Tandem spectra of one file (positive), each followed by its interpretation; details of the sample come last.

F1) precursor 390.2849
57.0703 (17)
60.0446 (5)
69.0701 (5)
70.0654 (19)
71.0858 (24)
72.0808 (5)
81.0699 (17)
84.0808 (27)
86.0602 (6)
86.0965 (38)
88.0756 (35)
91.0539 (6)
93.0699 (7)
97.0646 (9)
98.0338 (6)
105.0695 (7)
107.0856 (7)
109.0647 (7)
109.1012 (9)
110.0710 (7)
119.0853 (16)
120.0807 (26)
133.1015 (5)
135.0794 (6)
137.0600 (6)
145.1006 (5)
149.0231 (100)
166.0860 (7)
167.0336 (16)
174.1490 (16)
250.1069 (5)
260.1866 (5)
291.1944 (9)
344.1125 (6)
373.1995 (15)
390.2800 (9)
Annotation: Composition C20H40NO6+; not identified further. Another ion of the same compound would help confirm this. Eluted at 214 s.
Peak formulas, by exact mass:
  57.0703 = C4H9+
  60.0446 = C2H6NO+
  69.0701 = C5H9+
  70.0654 = C4H8N+
  71.0858 = C5H11+
  72.0808 = C4H10N+
  81.0699 = C6H9+
  84.0808 = C5H10N+
  86.0602 = C4H8NO+
  86.0965 = C5H12N+
  88.0756 = C4H10NO+
  91.0539 = C7H7+
  93.0699 = C7H9+
  97.0646 = C6H9O+
  105.0695 = C8H9+
  107.0856 = C8H11+
  109.0647 = C7H9O+
  109.1012 = C8H13+
  119.0853 = C9H11+
  120.0807 = C8H10N+
  133.1015 = C10H13+
  137.0600 = C8H9O2+
  145.1006 = C11H13+
  149.0231 = C8H5O3+
  166.0860 = C9H12NO2+
  167.0336 = C8H7O4+
  174.1490 = C9H20NO2+
  260.1866 = C13H26NO4+
  291.1944 = C18H27O3+ (loss of C2H13NO3)

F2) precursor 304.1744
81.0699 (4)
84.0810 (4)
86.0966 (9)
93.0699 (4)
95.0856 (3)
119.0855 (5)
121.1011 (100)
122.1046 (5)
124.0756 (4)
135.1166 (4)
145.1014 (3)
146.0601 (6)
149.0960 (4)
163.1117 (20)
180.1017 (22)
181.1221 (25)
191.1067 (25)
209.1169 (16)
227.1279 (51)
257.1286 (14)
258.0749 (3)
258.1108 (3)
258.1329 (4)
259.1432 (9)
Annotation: Ion C14H26NO6+, likely [M+NH4]+ of C14H22O6; structure open. Eluted at 214 s.
Peak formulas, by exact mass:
  119.0855 = C9H11+
  121.1011 = C9H13+
  149.0960 = C10H13O+
  163.1117 = C11H15O+
  181.1221 = C11H17O2+
  191.1067 = C12H15O2+
  209.1169 = C12H17O3+ (loss of C2H9NO3)
  227.1279 = C12H19O4+ (loss of C2H7NO2)

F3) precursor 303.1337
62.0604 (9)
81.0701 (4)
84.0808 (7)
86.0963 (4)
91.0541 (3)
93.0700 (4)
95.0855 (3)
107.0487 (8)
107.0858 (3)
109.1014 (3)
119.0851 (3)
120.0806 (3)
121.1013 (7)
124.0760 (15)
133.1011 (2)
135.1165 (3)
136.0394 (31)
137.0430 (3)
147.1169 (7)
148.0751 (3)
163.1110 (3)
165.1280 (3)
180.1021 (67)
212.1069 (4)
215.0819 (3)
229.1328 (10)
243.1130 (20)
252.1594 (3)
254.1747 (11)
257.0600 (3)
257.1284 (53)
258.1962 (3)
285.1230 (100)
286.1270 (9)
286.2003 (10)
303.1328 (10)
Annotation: Composition C16H19N2O4+; not identified further. Eluted at 218 s.
Peak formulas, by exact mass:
  62.0604 = C2H8NO+
  84.0808 = C5H10N+
  93.0700 = C7H9+
  107.0487 = C7H7O+
  121.1013 = C9H13+
  124.0760 = C7H10NO+
  136.0394 = C7H6NO2+
  147.1169 = C11H15+
  180.1021 = C10H14NO2+
  229.1328 = C14H17N2O+ (loss of C2H2O3)
  243.1130 = C14H15N2O2+ (loss of C2H4O2)
  257.1284 = C15H17N2O2+ (loss of CH2O2)
  285.1230 = C16H17N2O3+ (loss of H2O)
  303.1328 = C16H19N2O4+ (precursor)

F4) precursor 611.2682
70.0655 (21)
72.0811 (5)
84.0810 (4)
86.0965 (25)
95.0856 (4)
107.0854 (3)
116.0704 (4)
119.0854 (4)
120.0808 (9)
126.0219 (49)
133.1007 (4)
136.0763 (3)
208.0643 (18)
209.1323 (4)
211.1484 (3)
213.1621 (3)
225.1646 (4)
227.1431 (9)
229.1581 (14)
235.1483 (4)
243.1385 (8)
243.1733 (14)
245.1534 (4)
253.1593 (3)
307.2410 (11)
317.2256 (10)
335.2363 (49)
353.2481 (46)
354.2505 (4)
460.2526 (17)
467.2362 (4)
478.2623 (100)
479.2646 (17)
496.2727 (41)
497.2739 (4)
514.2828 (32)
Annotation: Ion C26H47N2O10S2+, likely [M+NH4]+ of C26H43NO10S2; structure open. Class: Steroids and steroid derivatives. Eluted at 219 s.
Ranked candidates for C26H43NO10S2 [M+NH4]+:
  Taurocholenate sulfate, CC(C=CC(=O)NCCS(=O)(=O)O)C1CCC2C3C(O)CC4CC(OS(=O)(=O)O)CCC4(C)C3CC(O)C12C: 0.10
  CC(CCC(=O)NCCS(=O)(=O)O)C1CCC2C3C(OS(=O)(=O)O)CC4CC(=O)CCC4(C)C3CC(O)C12C (in silico): 0.07
  CC(CCC(=O)NCCS(=O)(=O)O)C1CCC2C3C(O)CC4CC(=O)CCC4(C)C3CC(OS(=O)(=O)O)C12C (in silico): 0.04
  other: 0.79
Peak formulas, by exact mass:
  70.0655 = C4H8N+
  72.0811 = C4H10N+
  84.0810 = C5H10N+
  86.0965 = C5H12N+
  120.0808 = C8H10N+
  126.0219 = C2H8NO3S+
  133.1007 = C10H13+
  208.0643 = C7H14NO4S+
  227.1431 = C16H19O+
  229.1581 = C16H21O+
  243.1385 = C16H19O2+
  243.1733 = C17H23O+
  245.1534 = C16H21O2+
  478.2623 = C22H40NO10+
  514.2828 = C26H44NO7S+ (loss of H3NO3S)

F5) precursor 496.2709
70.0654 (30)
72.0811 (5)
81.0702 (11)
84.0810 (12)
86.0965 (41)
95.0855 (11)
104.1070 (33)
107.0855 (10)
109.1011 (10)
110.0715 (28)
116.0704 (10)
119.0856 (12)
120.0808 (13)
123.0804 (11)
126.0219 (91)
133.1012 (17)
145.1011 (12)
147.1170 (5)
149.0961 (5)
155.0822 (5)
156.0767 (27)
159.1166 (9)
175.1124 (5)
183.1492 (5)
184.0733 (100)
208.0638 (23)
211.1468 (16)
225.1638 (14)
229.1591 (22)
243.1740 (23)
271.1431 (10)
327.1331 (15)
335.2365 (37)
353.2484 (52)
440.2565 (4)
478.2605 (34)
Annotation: [M+H]+ of C26H41NO6S; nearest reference CC(CCC(=O)NCCS(=O)(=O)O)C1CCC2C3C=CC4CC(=O)CCC4(C)C3CC(O)C12C, or a close isomer. May be an in-source fragment of F4. Eluted at 220 s.
Peak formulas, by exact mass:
  70.0654 = C4H8N+
  81.0702 = C6H9+
  86.0965 = C5H12N+
  95.0855 = C7H11+
  107.0855 = C8H11+
  109.1011 = C8H13+
  119.0856 = C9H11+
  123.0804 = C8H11O+
  126.0219 = C2H8NO3S+
  133.1012 = C10H13+
  145.1011 = C11H13+
  147.1170 = C11H15+
  149.0961 = C10H13O+
  159.1166 = C12H15+
  175.1124 = C12H15O+
  184.0733 = C9H12O4+•
  208.0638 = C7H14NO4S+
  225.1638 = C17H21+
  229.1591 = C16H21O+
  243.1740 = C17H23O+
  335.2365 = C24H31O+
  353.2484 = C24H33O2+
  478.2605 = C26H40NO5S+ (loss of H2O)

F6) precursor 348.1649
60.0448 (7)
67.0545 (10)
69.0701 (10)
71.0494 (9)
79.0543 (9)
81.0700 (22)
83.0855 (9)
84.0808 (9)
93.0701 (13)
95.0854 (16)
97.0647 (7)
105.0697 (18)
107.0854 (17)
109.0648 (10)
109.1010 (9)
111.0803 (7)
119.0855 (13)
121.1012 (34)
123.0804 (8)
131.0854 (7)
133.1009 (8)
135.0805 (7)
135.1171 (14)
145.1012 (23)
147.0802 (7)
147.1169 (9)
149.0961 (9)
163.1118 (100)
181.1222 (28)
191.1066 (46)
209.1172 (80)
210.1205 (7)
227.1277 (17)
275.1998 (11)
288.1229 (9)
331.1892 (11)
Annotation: Ion C15H26NO8+, likely [M+NH4]+ of C15H22O8; structure open. Eluted at 221 s.
Peak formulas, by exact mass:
  67.0545 = C5H7+
  69.0701 = C5H9+
  71.0494 = C4H7O+
  79.0543 = C6H7+
  81.0700 = C6H9+
  83.0855 = C6H11+
  93.0701 = C7H9+
  95.0854 = C7H11+
  97.0647 = C6H9O+
  105.0697 = C8H9+
  107.0854 = C8H11+
  109.0648 = C7H9O+
  109.1010 = C8H13+
  111.0803 = C7H11O+
  119.0855 = C9H11+
  121.1012 = C9H13+
  123.0804 = C8H11O+
  131.0854 = C10H11+
  133.1009 = C10H13+
  135.0805 = C9H11O+
  135.1171 = C10H15+
  145.1012 = C11H13+
  147.0802 = C10H11O+
  147.1169 = C11H15+
  149.0961 = C10H13O+
  163.1118 = C11H15O+
  181.1222 = C11H17O2+
  191.1066 = C12H15O2+
  209.1172 = C12H17O3+
  227.1277 = C12H19O4+

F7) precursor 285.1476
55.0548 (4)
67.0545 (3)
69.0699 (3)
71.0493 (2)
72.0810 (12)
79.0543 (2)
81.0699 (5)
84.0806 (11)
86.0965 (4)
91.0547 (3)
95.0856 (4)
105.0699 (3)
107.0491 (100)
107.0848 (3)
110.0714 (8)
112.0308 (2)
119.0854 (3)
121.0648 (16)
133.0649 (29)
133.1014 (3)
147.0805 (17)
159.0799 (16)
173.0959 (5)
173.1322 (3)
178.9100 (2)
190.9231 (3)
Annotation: The ion is best explained as C18H21O3+. Eluted at 224 s.
Peak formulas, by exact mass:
  81.0699 = C6H9+
  107.0491 = C7H7O+
  121.0648 = C8H9O+
  133.0649 = C9H9O+
  147.0805 = C10H11O+
  159.0799 = C11H11O+
  173.0959 = C12H13O+

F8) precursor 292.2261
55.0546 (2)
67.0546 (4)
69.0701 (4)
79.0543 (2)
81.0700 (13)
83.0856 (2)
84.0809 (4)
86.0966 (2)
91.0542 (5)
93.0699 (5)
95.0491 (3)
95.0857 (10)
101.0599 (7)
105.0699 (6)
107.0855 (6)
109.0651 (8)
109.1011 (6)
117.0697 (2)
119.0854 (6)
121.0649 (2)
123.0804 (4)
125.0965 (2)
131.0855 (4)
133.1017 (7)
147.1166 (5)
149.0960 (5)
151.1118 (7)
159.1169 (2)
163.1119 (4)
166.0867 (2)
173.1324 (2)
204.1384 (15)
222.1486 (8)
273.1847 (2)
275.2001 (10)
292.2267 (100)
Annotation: Composition C18H30NO2+; not identified further. Eluted at 224 s.
Peak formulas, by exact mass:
  55.0546 = C4H7+
  67.0546 = C5H7+
  69.0701 = C5H9+
  79.0543 = C6H7+
  81.0700 = C6H9+
  83.0856 = C6H11+
  84.0809 = C5H10N+
  86.0966 = C5H12N+
  91.0542 = C7H7+
  93.0699 = C7H9+
  95.0491 = C6H7O+
  95.0857 = C7H11+
  101.0599 = C5H9O2+
  105.0699 = C8H9+
  107.0855 = C8H11+
  109.0651 = C7H9O+
  109.1011 = C8H13+
  117.0697 = C9H9+
  119.0854 = C9H11+
  121.0649 = C8H9O+
  123.0804 = C8H11O+
  125.0965 = C8H13O+
  131.0855 = C10H11+
  133.1017 = C10H13+
  147.1166 = C11H15+
  149.0960 = C10H13O+
  151.1118 = C10H15O+
  159.1169 = C12H15+
  163.1119 = C11H15O+
  166.0867 = C9H12NO2+
  173.1324 = C13H17+
  204.1384 = C13H18NO+ (loss of C5H12O)
  222.1486 = C13H20NO2+ (loss of C5H10)
  275.2001 = C18H27O2+ (loss of NH3)
  292.2267 = C18H30NO2+ (precursor)

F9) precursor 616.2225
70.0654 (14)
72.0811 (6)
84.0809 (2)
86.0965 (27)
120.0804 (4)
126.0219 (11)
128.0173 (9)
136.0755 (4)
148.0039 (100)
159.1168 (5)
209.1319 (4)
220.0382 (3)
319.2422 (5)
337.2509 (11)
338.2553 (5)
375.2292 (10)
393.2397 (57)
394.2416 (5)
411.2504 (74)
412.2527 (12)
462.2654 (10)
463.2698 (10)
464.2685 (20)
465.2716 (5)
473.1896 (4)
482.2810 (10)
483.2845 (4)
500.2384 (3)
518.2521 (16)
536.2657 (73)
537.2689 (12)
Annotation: Ion C26H43NNaO10S2+, likely [M+Na]+ of C26H43NO10S2; structure open. Class: Steroids and steroid derivatives. Eluted at 226 s.
Peak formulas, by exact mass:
  70.0654 = C4H8N+
  72.0811 = C4H10N+
  86.0965 = C5H12N+
  120.0804 = C8H10N+
  126.0219 = C2H8NO3S+
  128.0173 = C5H6NOS+
  159.1168 = C12H15+
  209.1319 = C16H17+
  411.2504 = C24H36NaO4+
  464.2685 = C22H42NO7S+
  536.2657 = C26H43NNaO7S+ (loss of SO3)

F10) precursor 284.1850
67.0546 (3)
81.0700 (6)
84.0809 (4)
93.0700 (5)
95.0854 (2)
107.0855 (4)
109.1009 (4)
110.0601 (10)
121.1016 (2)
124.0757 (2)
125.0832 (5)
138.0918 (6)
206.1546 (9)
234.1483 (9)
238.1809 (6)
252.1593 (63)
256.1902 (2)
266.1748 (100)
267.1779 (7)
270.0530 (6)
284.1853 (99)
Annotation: Composition C15H26NO4+; not identified further. Eluted at 228 s.
Peak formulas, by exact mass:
  81.0700 = C6H9+
  84.0809 = C5H10N+
  93.0700 = C7H9+
  107.0855 = C8H11+
  110.0601 = C6H8NO+
  138.0918 = C8H12NO+
  206.1546 = C13H20NO+ (loss of C2H6O3)
  234.1483 = C14H20NO2+ (loss of CH6O2)
  238.1809 = C14H24NO2+ (loss of CH2O2)
  252.1593 = C14H22NO3+ (loss of CH4O)
  266.1748 = C15H24NO3+ (loss of H2O)
  284.1853 = C15H26NO4+ (precursor)

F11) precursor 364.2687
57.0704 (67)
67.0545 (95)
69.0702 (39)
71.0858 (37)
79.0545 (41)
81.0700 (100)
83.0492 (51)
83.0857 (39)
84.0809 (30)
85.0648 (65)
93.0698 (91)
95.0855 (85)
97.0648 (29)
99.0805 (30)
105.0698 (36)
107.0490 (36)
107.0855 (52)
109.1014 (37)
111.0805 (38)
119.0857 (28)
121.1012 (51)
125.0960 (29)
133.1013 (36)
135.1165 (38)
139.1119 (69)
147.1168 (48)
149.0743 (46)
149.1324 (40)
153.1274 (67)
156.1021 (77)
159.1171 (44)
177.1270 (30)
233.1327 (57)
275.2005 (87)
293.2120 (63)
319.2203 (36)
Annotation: Composition C18H38NO6+; not identified further. Eluted at 229 s.
Peak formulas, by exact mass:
  57.0704 = C4H9+
  67.0545 = C5H7+
  69.0702 = C5H9+
  71.0858 = C5H11+
  79.0545 = C6H7+
  81.0700 = C6H9+
  83.0492 = C5H7O+
  83.0857 = C6H11+
  85.0648 = C5H9O+
  93.0698 = C7H9+
  95.0855 = C7H11+
  97.0648 = C6H9O+
  99.0805 = C6H11O+
  105.0698 = C8H9+
  107.0490 = C7H7O+
  107.0855 = C8H11+
  109.1014 = C8H13+
  111.0805 = C7H11O+
  119.0857 = C9H11+
  121.1012 = C9H13+
  125.0960 = C8H13O+
  133.1013 = C10H13+
  135.1165 = C10H15+
  139.1119 = C9H15O+
  147.1168 = C11H15+
  149.1324 = C11H17+
  153.1274 = C10H17O+
  156.1021 = C8H14NO2+
  159.1171 = C12H15+
  177.1270 = C12H17O+
  275.2005 = C18H27O2+ (loss of H11NO4)
  293.2120 = C18H29O3+ (loss of H9NO3)

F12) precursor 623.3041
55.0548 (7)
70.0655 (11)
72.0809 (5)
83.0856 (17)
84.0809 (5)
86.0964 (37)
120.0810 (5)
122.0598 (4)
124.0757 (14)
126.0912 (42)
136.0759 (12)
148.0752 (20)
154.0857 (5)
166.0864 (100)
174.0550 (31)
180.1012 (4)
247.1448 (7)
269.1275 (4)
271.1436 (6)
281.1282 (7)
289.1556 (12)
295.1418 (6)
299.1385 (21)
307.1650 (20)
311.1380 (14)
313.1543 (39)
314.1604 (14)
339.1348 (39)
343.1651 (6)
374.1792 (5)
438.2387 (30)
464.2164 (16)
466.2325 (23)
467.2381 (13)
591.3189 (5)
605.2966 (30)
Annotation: Ion C33H43N4O8+, likely [M+H]+ of C33H42N4O8; structure open. Class: Tetrapyrroles and derivatives. Eluted at 229 s.
Peak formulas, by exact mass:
  55.0548 = C4H7+
  70.0655 = C4H8N+
  72.0809 = C4H10N+
  83.0856 = C6H11+
  84.0809 = C5H10N+
  86.0964 = C5H12N+
  120.0810 = C8H10N+
  122.0598 = C7H8NO+
  124.0757 = C7H10NO+
  126.0912 = C7H12NO+
  136.0759 = C8H10NO+
  148.0752 = C9H10NO+
  154.0857 = C8H12NO2+
  166.0864 = C9H12NO2+
  174.0550 = C10H8NO2+
  180.1012 = C10H14NO2+
  247.1448 = C14H19N2O2+
  269.1275 = C16H17N2O2+
  271.1436 = C16H19N2O2+
  281.1282 = C17H17N2O2+
  289.1556 = C16H21N2O3+
  299.1385 = C17H19N2O3+
  307.1650 = C16H23N2O4+
  311.1380 = C18H19N2O3+
  313.1543 = C18H21N2O3+
  339.1348 = C19H19N2O4+
  343.1651 = C19H23N2O4+
  438.2387 = C25H32N3O4+
  464.2164 = C26H30N3O5+
  466.2325 = C26H32N3O5+
  467.2381 = C23H35N2O8+
  605.2966 = C33H41N4O7+ (loss of H2O)

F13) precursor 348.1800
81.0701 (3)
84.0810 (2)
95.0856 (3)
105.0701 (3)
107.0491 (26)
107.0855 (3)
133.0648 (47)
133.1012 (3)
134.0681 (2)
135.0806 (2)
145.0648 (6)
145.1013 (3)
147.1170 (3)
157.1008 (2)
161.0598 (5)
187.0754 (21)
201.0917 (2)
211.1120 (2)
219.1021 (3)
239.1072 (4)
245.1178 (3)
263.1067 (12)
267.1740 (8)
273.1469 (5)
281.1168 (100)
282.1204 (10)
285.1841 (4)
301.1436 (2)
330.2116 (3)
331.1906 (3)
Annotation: Ion C19H26NO5+, likely [M+NH4]+ of C19H22O5; structure open. Eluted at 231 s.
Peak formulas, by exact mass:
  107.0491 = C7H7O+
  133.0648 = C9H9O+
  145.0648 = C10H9O+
  161.0598 = C10H9O2+
  187.0754 = C12H11O2+
  239.1072 = C16H15O2+
  263.1067 = C18H15O2+ (loss of CH11NO3)
  281.1168 = C18H17O3+ (loss of CH9NO2)

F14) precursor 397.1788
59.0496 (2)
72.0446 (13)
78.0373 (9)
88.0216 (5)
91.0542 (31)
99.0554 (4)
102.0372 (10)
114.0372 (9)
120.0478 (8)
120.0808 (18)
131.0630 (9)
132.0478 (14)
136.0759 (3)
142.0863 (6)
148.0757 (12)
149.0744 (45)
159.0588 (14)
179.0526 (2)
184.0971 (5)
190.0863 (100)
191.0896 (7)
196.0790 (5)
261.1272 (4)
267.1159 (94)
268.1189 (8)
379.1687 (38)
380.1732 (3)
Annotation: Ion C19H29N2O5S+, likely [M+H]+ of C19H28N2O5S; structure open. Eluted at 233 s.
Ranked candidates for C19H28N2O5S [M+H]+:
  CC(C)(CO)C(O)C(=O)NCCC(=O)NCCSC(=O)Cc1ccccc1 (in silico): 0.24
  other: 0.76
Peak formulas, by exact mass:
  72.0446 = C3H6NO+
  78.0373 = C2H8NS+
  88.0216 = C3H6NS+
  91.0542 = C7H7+
  102.0372 = C4H8NS+
  114.0372 = C5H8NS+
  120.0478 = C4H10NOS+
  120.0808 = C8H10N+
  131.0630 = C5H11N2S+
  132.0478 = C5H10NOS+
  142.0863 = C7H12NO2+
  148.0757 = C9H10NO+
  149.0744 = C5H13N2OS+
  159.0588 = C6H11N2OS+
  184.0971 = C9H14NO3+
  190.0863 = C11H12NO2+
  196.0790 = C10H14NOS+
  261.1272 = C11H21N2O3S+
  267.1159 = C13H19N2O2S+
  379.1687 = C19H27N2O4S+ (loss of H2O)

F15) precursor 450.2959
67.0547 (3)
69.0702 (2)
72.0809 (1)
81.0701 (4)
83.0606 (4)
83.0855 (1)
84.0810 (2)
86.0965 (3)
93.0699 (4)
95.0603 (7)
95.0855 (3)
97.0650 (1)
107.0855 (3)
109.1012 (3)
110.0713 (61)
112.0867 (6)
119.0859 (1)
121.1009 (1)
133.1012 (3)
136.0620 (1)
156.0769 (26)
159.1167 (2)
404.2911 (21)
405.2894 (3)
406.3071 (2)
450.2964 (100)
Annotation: Ion C24H40N3O5+, likely [M+H]+ of C24H39N3O5; structure open. Class: Carboxylic acids and derivatives. Eluted at 236 s.
Peak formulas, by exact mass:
  67.0547 = C5H7+
  81.0701 = C6H9+
  83.0606 = C4H7N2+
  86.0965 = C5H12N+
  93.0699 = C7H9+
  95.0603 = C5H7N2+
  95.0855 = C7H11+
  107.0855 = C8H11+
  109.1012 = C8H13+
  110.0713 = C5H8N3+
  112.0867 = C5H10N3+
  133.1012 = C10H13+
  156.0769 = C6H10N3O2+
  404.2911 = C23H38N3O3+ (loss of CH2O2)
  450.2964 = C24H40N3O5+ (precursor)

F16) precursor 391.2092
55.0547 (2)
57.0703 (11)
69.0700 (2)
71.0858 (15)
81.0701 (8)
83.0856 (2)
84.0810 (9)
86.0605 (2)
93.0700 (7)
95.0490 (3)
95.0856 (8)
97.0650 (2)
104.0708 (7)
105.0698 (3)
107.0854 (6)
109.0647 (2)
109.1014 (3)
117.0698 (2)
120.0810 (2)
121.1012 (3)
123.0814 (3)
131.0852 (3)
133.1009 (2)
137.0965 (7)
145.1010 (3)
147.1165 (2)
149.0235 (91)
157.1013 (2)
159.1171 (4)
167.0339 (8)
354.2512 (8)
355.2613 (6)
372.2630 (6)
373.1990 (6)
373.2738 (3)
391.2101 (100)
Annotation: Ion C20H32NaO6+, likely [M+Na]+ of C20H32O6; structure open. Eluted at 238 s.
Peak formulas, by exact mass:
  57.0703 = C4H9+
  71.0858 = C5H11+
  81.0701 = C6H9+
  93.0700 = C7H9+
  95.0856 = C7H11+
  107.0854 = C8H11+
  137.0965 = C9H13O+
  149.0235 = C8H5O3+
  159.1171 = C12H15+
  167.0339 = C8H7O4+
  373.1990 = C20H30NaO5+ (loss of H2O)
  391.2101 = C20H32NaO6+ (precursor)

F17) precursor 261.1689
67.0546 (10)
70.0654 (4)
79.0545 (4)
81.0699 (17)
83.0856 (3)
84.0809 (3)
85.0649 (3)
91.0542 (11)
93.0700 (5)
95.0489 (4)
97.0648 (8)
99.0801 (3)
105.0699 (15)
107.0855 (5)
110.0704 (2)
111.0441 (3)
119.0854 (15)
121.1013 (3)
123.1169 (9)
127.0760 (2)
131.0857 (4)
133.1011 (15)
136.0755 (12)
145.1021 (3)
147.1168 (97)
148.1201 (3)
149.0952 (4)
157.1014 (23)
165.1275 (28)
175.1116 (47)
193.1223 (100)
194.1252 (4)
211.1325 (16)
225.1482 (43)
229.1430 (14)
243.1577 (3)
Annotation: Ion C13H25O5+, likely [M+H]+ of C13H24O5; structure open. Eluted at 239 s.
Ranked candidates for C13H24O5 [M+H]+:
  COC(=O)CCCCCCCCC(O)CC(=O)O (in silico): 0.08
  3-methoxydodecanedioic acid, COC(CCCCCCCCC(=O)O)CC(=O)O: 0.04
  other: 0.88
Peak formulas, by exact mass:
  67.0546 = C5H7+
  81.0699 = C6H9+
  91.0542 = C7H7+
  93.0700 = C7H9+
  97.0648 = C6H9O+
  105.0699 = C8H9+
  107.0855 = C8H11+
  119.0854 = C9H11+
  123.1169 = C9H15+
  133.1011 = C10H13+
  147.1168 = C11H15+
  157.1014 = C12H13+
  165.1275 = C11H17O+ (loss of C2H8O4)
  175.1116 = C12H15O+ (loss of CH10O4)
  193.1223 = C12H17O2+ (loss of CH8O3)
  211.1325 = C12H19O3+ (loss of CH6O2)
  225.1482 = C13H21O3+ (loss of 2 H2O)
  229.1430 = C12H21O4+ (loss of CH4O)

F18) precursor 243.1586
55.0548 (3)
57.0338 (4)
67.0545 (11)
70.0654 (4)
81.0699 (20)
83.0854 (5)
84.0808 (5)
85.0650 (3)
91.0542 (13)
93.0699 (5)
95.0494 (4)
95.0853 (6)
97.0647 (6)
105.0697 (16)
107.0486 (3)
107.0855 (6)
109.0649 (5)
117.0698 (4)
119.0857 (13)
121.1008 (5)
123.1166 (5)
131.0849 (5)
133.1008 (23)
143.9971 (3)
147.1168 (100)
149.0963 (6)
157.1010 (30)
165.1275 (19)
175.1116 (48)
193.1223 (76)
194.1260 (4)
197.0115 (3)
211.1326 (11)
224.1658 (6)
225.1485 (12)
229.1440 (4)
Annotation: Composition C13H23O4+; not identified further. Eluted at 240 s.
Peak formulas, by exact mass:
  57.0338 = C3H5O+
  67.0545 = C5H7+
  81.0699 = C6H9+
  83.0854 = C6H11+
  91.0542 = C7H7+
  93.0699 = C7H9+
  95.0853 = C7H11+
  97.0647 = C6H9O+
  105.0697 = C8H9+
  107.0855 = C8H11+
  109.0649 = C7H9O+
  119.0857 = C9H11+
  121.1008 = C9H13+
  123.1166 = C9H15+
  131.0849 = C10H11+
  133.1008 = C10H13+
  147.1168 = C11H15+ (loss of C2H8O4)
  149.0963 = C10H13O+ (loss of C3H10O3)
  157.1010 = C12H13+ (loss of CH10O4)
  165.1275 = C11H17O+ (loss of C2H6O3)
  175.1116 = C12H15O+ (loss of CH8O3)
  193.1223 = C12H17O2+ (loss of CH6O2)
  211.1326 = C12H19O3+ (loss of CH4O)
  225.1485 = C13H21O3+ (loss of H2O)

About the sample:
Species: Mus musculus
Mass spectrometer: Q Exactive
Preparation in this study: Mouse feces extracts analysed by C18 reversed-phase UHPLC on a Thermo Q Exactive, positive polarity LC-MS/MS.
Material: feces
Medium: normal chow diet
Genotype: wild type
Dataset: SEED - Fpr1
